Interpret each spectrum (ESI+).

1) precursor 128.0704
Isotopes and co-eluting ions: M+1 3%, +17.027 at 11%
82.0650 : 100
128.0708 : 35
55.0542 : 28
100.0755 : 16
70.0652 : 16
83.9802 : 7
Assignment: Ion formula C6H10NO2+; adduct and structure open. RT 18.5 min. Energy setting: 50.
Chance of each structure: O=C(O)C1=NCCCC1 as [M+H]+: 0.31; Isoguvacine, O=C(O)C1=CCNCC1 as [M+H]+: 0.07; O=C(O)C1CCC(O)CN1 as [M+H-H2O]+: 0.04; 4-Methylene-proline, C=C1CNC(C(=O)O)C1 as [M+H]+: 0.04; something else: 0.54
Peak assignments: 55.0542 C4H7+ (C2H3NO2 lost); 70.0652 C4H8N+ (C2H2O2 lost); 82.0650 C5H8N+ (CH2O2 lost); 100.0755 C5H10NO+ (CO lost); 128.0708 precursor

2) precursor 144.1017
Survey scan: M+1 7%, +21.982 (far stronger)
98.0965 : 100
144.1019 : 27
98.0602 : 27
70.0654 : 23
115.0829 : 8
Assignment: Ion formula C7H14NO2+; adduct and structure open. RT 18.5 min. Energy setting: 50.
Peak assignments: 70.0654 C4H8N+ (C3H6O2 lost); 98.0602 C5H8NO+ (C2H6O lost); 98.0965 C6H12N+ (CH2O2 lost); 144.1019 precursor

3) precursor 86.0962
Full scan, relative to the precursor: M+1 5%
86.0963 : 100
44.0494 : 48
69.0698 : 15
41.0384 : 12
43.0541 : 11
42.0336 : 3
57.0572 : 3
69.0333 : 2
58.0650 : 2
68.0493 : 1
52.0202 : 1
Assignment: Ion formula C5H12N+; adduct and structure open. May be an in-source fragment. RT 18.5 min. Energy setting: 50.
Peak assignments: 41.0384 C3H5+ (C2H7N lost); 42.0336 C2H4N+ (C3H8 lost); 43.0541 C3H7+ (C2H5N lost); 44.0494 C2H6N+ (C3H6 lost); 69.0698 C5H9+ (NH3 lost); 86.0963 precursor

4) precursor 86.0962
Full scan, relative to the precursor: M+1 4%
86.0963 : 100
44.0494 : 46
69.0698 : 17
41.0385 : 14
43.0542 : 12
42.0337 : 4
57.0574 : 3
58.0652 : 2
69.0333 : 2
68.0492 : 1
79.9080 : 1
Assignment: Ion formula C5H12N+; adduct and structure open. RT 18.5 min. Energy setting: 50.
Peak assignments: 41.0385 C3H5+ (C2H7N lost); 42.0337 C2H4N+ (C3H8 lost); 43.0542 C3H7+ (C2H5N lost); 44.0494 C2H6N+ (C3H6 lost); 58.0652 C3H8N+ (C2H4 lost); 69.0698 C5H9+ (NH3 lost); 86.0963 precursor

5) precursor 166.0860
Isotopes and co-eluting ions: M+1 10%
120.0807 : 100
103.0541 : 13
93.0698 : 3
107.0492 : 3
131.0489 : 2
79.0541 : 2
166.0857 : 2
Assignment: Putatively Phenylalanine (C9H11NO2, [M+H]+): NC(Cc1ccccc1)C(=O)O. (Organic acids and derivatives / Carboxylic acids and derivatives). RT 18.5 min. Energy setting: 50.
Peak assignments: 79.0541 C6H7+ (C3H5NO2 lost); 93.0698 C7H9+ (C2H3NO2 lost); 103.0541 C8H7+ (CH5NO2 lost); 107.0492 C7H7O+ (C2H5NO lost); 120.0807 C8H10N+ (CH2O2 lost); 131.0489 C9H7O+ (H2O + NH3 lost); 166.0857 precursor

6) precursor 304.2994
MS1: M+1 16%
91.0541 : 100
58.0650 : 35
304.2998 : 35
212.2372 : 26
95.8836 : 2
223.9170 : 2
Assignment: Ion formula C21H38N+; adduct and structure open. Likely class: Benzene and substituted derivatives. RT 18.5 min. Energy setting: 50.
Peak assignments: 58.0650 C3H8N+; 91.0541 C7H7+; 212.2372 C14H30N+ (C7H8 lost); 304.2998 precursor

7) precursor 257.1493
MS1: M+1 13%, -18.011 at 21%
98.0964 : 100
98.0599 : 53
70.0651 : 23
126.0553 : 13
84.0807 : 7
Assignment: Ion formula C12H21N2O4+; adduct and structure open. Likely class: Carboxylic acids and derivatives. RT 18.5 min. Energy setting: 50.
Peak assignments: 70.0651 C4H8N+ (C8H13NO4 lost); 84.0807 C5H10N+ (C7H11NO4 lost); 98.0599 C5H8NO+ (C7H13NO3 lost); 98.0964 C6H12N+ (C6H9NO4 lost); 126.0553 C6H8NO2+ (C6H13NO2 lost)

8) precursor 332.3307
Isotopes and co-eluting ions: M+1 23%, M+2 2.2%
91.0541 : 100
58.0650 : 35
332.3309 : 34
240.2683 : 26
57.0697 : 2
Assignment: Benzyl-dimethyl-tetradecylammonium, CCCCCCCCCCCCCC[N+](C)(C)Cc1ccccc1 or a close isomer (C23H42N, [M]+). Likely class: Benzene and substituted derivatives. RT 18.5 min. Energy setting: 50.
Chance of each structure for C23H42N [M]+: Benzyl-dimethyl-tetradecylammonium, CCCCCCCCCCCCCC[N+](C)(C)Cc1ccccc1: 0.97; something else: 0.03
Peak assignments: 58.0650 C3H8N+; 91.0541 C7H7+; 240.2683 C16H34N+ (C7H8 lost); 332.3309 precursor

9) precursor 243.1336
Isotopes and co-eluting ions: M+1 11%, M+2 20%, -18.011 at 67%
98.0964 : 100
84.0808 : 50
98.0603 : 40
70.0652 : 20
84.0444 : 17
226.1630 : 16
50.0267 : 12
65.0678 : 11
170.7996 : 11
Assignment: Ion formula C11H19N2O4+; adduct and structure open. RT 18.5 min. Energy setting: 50.
Peak assignments: 70.0652 C4H8N+ (C7H11NO4 lost); 84.0444 C4H6NO+ (C7H13NO3 lost); 84.0808 C5H10N+ (C6H9NO4 lost); 98.0603 C5H8NO+ (C6H11NO3 lost); 98.0964 C6H12N+ (C5H7NO4 lost)

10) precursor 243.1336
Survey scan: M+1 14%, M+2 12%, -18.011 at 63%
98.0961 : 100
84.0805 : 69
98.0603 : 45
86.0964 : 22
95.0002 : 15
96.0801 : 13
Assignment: Ion formula C11H19N2O4+; adduct and structure open. RT 18.4 min. Energy setting: 50.
Peak assignments: 84.0805 C5H10N+ (C6H9NO4 lost); 86.0964 C5H12N+ (C6H7NO4 lost); 95.0002 C4HNO2+•; 96.0801 C6H10N+ (C5H9NO4 lost); 98.0603 C5H8NO+ (C6H11NO3 lost); 98.0961 C6H12N+ (C5H7NO4 lost)

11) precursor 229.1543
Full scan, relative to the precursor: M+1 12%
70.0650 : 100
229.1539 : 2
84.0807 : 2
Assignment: Ion formula C11H21N2O3+; adduct and structure open. RT 18.5 min. Energy setting: 50.
Chance of each structure for C11H20N2O3 [M+H]+: Pro-ile, CCC(C)C(NC(=O)C1CCCN1)C(=O)O: 0.12; something else: 0.88
Peak assignments: 70.0650 C4H8N+ (C7H13NO3 lost); 229.1539 precursor

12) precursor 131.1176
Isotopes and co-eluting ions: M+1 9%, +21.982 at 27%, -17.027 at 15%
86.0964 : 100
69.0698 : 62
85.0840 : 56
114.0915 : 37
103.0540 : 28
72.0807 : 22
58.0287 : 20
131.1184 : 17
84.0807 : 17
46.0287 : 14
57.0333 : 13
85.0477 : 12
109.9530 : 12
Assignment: Likely formula C6H14N2O ([M+H]+, ion C6H15N2O+). Likely class: Carboxylic acids and derivatives. RT 18.5 min. Energy setting: 50.
Chance of each structure for C6H14N2O [M+H]+: N-(5-aminopentyl)formamide, NCCCCCNC=O: 0.45; something else: 0.55
Peak assignments: 46.0287 CH4NO+ (C5H11N lost); 57.0333 C3H5O+ (C3H10N2 lost); 58.0287 C2H4NO+ (C4H11N lost); 69.0698 C5H9+ (CH6N2O lost); 72.0807 C4H10N+ (C2H5NO lost); 84.0807 C5H10N+ (CH5NO lost); 86.0964 C5H12N+ (CH3NO lost); 114.0915 C6H12NO+ (NH3 lost); 131.1184 precursor

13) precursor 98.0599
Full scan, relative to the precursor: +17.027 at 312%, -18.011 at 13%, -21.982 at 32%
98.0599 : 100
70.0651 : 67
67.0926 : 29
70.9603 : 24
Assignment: Ion formula C5H8NO+; adduct and structure open. RT 18.5 min. Energy setting: 50.
Chance of each structure for C5H9NO2 [M+H-H2O]+: Proline, O=C(O)C1CCCN1: 0.14; something else: 0.86
Peak assignments: 70.0651 C4H8N+ (CO lost); 98.0599 precursor

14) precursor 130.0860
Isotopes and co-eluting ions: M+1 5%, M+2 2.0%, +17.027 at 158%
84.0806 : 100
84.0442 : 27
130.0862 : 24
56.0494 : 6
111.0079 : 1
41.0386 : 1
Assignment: Ion formula C6H12NO2+; adduct and structure open. Likely class: Carboxylic acids and derivatives. RT 18.5 min. Energy setting: 50.
Peak assignments: 56.0494 C3H6N+ (C3H6O2 lost); 84.0442 C4H6NO+ (C2H6O lost); 84.0806 C5H10N+ (CH2O2 lost); 130.0862 precursor

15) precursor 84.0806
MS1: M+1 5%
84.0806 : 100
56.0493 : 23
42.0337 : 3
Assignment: Ion formula C5H10N+; adduct and structure open. May be an in-source fragment. RT 18.5 min. Energy setting: 50.
Peak assignments: 42.0337 C2H4N+ (C3H6 lost); 56.0493 C3H6N+ (C2H4 lost); 84.0806 precursor

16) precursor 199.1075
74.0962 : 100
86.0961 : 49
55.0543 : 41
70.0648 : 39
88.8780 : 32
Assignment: Ion formula C9H15N2O3+; adduct and structure open. RT 18.5 min. Energy setting: 50.
Peak assignments: 55.0543 C4H7+ (C5H8N2O3 lost); 70.0648 C4H8N+ (C5H7NO3 lost); 74.0962 C4H12N+ (C5H3NO3 lost); 86.0961 C5H12N+ (C4H3NO3 lost)

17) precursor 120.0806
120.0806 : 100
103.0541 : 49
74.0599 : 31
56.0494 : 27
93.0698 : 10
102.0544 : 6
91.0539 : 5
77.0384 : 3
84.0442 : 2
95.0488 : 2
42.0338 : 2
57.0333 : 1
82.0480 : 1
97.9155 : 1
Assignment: Ion formula C8H10N+; adduct and structure open. May be an in-source fragment. RT 18.5 min. Energy setting: 50.
Peak assignments: 56.0494 C3H6N+ (C5H4 lost); 77.0384 C6H5+ (C2H5N lost); 91.0539 C7H7+ (CH3N lost); 93.0698 C7H9+ (HCN lost); 103.0541 C8H7+ (NH3 lost); 120.0806 precursor

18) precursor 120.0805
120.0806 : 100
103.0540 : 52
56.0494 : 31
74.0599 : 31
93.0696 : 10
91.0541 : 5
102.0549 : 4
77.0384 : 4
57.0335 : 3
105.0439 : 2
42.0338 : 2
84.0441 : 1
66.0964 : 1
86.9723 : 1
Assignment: Ion formula C8H10N+; adduct and structure open. May be an in-source fragment. RT 18.4 min. Energy setting: 50.
Peak assignments: 56.0494 C3H6N+ (C5H4 lost); 77.0384 C6H5+ (C2H5N lost); 91.0541 C7H7+ (CH3N lost); 93.0696 C7H9+ (HCN lost); 103.0540 C8H7+ (NH3 lost); 120.0806 precursor

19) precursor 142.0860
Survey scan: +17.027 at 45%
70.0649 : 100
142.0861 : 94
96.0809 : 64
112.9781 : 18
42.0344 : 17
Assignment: Ion formula C7H12NO2+; adduct and structure open. RT 18.5 min. Energy setting: 50.
Peak assignments: 42.0344 C2H4N+ (C5H8O2 lost); 70.0649 C4H8N+ (C3H4O2 lost); 96.0809 C6H10N+ (CH2O2 lost); 142.0861 precursor

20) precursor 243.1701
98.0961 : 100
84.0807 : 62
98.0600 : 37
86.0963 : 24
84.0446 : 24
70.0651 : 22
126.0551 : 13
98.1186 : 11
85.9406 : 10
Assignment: Ion formula C12H23N2O3+; adduct and structure open. RT 18.5 min. Energy setting: 50.
Peak assignments: 70.0651 C4H8N+ (C8H15NO3 lost); 84.0446 C4H6NO+ (C8H17NO2 lost); 84.0807 C5H10N+ (C7H13NO3 lost); 86.0963 C5H12N+ (C7H11NO3 lost); 98.0600 C5H8NO+ (C7H15NO2 lost); 98.0961 C6H12N+ (C6H11NO3 lost); 126.0551 C6H8NO2+ (C6H15NO lost)

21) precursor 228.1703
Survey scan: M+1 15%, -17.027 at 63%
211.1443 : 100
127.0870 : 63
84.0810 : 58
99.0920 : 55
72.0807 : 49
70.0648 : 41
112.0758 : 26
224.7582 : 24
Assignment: Ion formula C11H22N3O2+; adduct and structure open. RT 18.5 min. Energy setting: 50.
Peak assignments: 70.0648 C4H8N+ (C7H14N2O2 lost); 72.0807 C4H10N+ (C7H12N2O2 lost); 84.0810 C5H10N+ (C6H12N2O2 lost); 99.0920 C5H11N2+ (C6H11NO2 lost); 112.0758 C6H10NO+ (C5H12N2O lost); 127.0870 C6H11N2O+ (C5H11NO lost); 211.1443 C11H19N2O2+ (NH3 lost)

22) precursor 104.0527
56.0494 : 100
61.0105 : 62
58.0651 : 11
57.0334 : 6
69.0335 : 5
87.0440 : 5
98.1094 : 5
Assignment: Ion formula C4H10NS+; adduct and structure open. May be an in-source fragment. RT 18.5 min. Energy setting: 50.
Peak assignments: 56.0494 C3H6N+ (CH4S lost); 58.0651 C3H8N+ (CH2S lost); 61.0105 C2H5S+ (C2H5N lost)

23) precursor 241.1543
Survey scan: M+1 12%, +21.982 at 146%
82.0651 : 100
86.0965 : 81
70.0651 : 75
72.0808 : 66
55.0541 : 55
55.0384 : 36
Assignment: Ion formula C12H21N2O3+; adduct and structure open. Likely class: Carboxylic acids and derivatives. RT 18.5 min. Energy setting: 50.
Peak assignments: 55.0541 C4H7+ (C8H14N2O3 lost); 70.0651 C4H8N+ (C8H13NO3 lost); 72.0808 C4H10N+ (C8H11NO3 lost); 82.0651 C5H8N+ (C7H13NO3 lost); 86.0965 C5H12N+ (C7H9NO3 lost)

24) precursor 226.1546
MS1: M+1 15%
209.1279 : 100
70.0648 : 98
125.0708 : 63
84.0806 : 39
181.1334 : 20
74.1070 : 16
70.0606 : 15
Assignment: Likely formula C11H19N3O2 ([M+H]+, ion C11H20N3O2+). RT 18.5 min. Energy setting: 50.
Chance of each structure for C11H19N3O2 [M+H]+: NCCCCC1NC(=O)C2CCCN2C1=O: 0.11; something else: 0.89
Peak assignments: 70.0648 C4H8N+ (C7H12N2O2 lost); 84.0806 C5H10N+ (C6H10N2O2 lost); 125.0708 C6H9N2O+ (C5H11NO lost); 181.1334 C10H17N2O+ (CH3NO lost); 209.1279 C11H17N2O2+ (NH3 lost)

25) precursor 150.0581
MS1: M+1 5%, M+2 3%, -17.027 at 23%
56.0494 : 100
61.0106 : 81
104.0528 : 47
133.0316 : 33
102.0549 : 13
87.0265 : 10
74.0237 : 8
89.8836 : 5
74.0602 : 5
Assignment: Neutral formula C5H11NO2S ([M+H]+); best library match Methionine, SMILES CSCCC(N)C(=O)O. Isomers are not excluded. (Organic acids and derivatives > Carboxylic acids and derivatives). RT 18.5 min. Energy setting: 50.
Peak assignments: 56.0494 C3H6N+ (C2H6O2S lost); 61.0106 C2H5S+ (C3H7NO2 lost); 74.0237 C2H4NO2+ (C3H8S lost); 74.0602 C3H8NO+ (C2H4OS lost); 87.0265 C4H7S+ (CH5NO2 lost); 102.0549 C4H8NO2+ (CH4S lost); 104.0528 C4H10NS+ (CH2O2 lost); 133.0316 C5H9O2S+ (NH3 lost)

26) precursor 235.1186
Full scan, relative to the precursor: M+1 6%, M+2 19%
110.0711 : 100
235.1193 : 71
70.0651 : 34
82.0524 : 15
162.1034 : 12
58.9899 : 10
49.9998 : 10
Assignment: Ion formula C11H15N4O2+; adduct and structure open. Likely class: Carboxylic acids and derivatives. RT 18.5 min. Energy setting: 50.
Peak assignments: 70.0651 C4H8N+ (C7H7N3O2 lost); 110.0711 C5H8N3+ (C6H7NO2 lost); 235.1193 precursor

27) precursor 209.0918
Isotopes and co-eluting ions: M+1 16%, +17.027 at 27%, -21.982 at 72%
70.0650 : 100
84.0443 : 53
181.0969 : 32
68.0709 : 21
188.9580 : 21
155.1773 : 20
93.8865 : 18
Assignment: Ion formula C10H13N2O3+; adduct and structure open. Likely class: Carboxylic acids and derivatives. RT 18.5 min. Energy setting: 50.
Chance of each structure: 1,7-diazatricyclo[7.3.0.03,7]dodecane-2,6,8-trione, O=C1C2CCC(=O)N2C(=O)C2CCCN12 as [M+H]+: 0.21; Cyclo(Pro-Glu), O=C(O)CCC1NC(=O)C2CCCN2C1=O as [M+H-H2O]+: 0.10; PyroGlu-Pro, O=C1CCC(C(=O)N2CCCC2C(=O)O)N1 as [M+H-H2O]+: 0.06; something else: 0.63
Peak assignments: 70.0650 C4H8N+ (C6H5NO3 lost); 84.0443 C4H6NO+ (C6H7NO2 lost); 181.0969 C9H13N2O2+ (CO lost)

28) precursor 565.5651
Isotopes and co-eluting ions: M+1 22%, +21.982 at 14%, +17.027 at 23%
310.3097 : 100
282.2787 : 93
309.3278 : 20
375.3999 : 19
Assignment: Likely formula C36H72N2O2 ([M+H]+, ion C36H73N2O2+). RT 18.5 min. Energy setting: 50.
Chance of each structure for C36H72N2O2 [M+H]+: N-[2-(hexadecanoylamino)ethyl]octadecanamide, CCCCCCCCCCCCCCCCCC(=O)NCCNC(=O)CCCCCCCCCCCCCCC: 0.30; CCCCCCCCCCCCCCCC(=O)NCCN(CC)C(=O)CCCCCCCCCCCCCCC (in silico): 0.05; something else: 0.65
Peak assignments: 282.2787 C18H36NO+; 310.3097 C20H40NO+

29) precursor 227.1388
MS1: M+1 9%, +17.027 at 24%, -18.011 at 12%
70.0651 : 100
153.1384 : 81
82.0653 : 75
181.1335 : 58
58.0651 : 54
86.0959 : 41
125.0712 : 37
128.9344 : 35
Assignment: Likely formula C11H18N2O3 ([M+H]+, ion C11H19N2O3+). Likely class: Carboxylic acids and derivatives. RT 18.5 min. Energy setting: 50.
Chance of each structure for C11H18N2O3 [M+H]+: cyclo(L-Leu-L-4-Hyp), CC(C)CC1NC(=O)C2CC(O)CN2C1=O: 0.12; CC(C)CC1NC(=O)C2C(O)CCN2C1=O: 0.10; CCC(C)C1NC(=O)C2C(O)CCN2C1=O: 0.07; CCC(C)C1NC(=O)C2CCC(O)N2C1=O: 0.04; Staphyloamide A, CCC(C)C1NC(=O)C2(O)CCCN2C1=O: 0.04; something else: 0.63
Peak assignments: 58.0651 C3H8N+ (C8H11NO3 lost); 70.0651 C4H8N+ (C7H11NO3 lost); 82.0653 C5H8N+ (C6H11NO3 lost); 86.0959 C5H12N+ (C6H7NO3 lost); 125.0712 C6H9N2O+ (C5H10O2 lost); 153.1384 C9H17N2+ (C2H2O3 lost); 181.1335 C10H17N2O+ (CH2O2 lost)

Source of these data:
Organism: Escherichia coli
Mass spectrometer: Thermo Orbitrap Exploris 240
Time: 0 h
Material: culture supernatant
Strain: clinical isolate
Dose: 4x MIC
Dataset: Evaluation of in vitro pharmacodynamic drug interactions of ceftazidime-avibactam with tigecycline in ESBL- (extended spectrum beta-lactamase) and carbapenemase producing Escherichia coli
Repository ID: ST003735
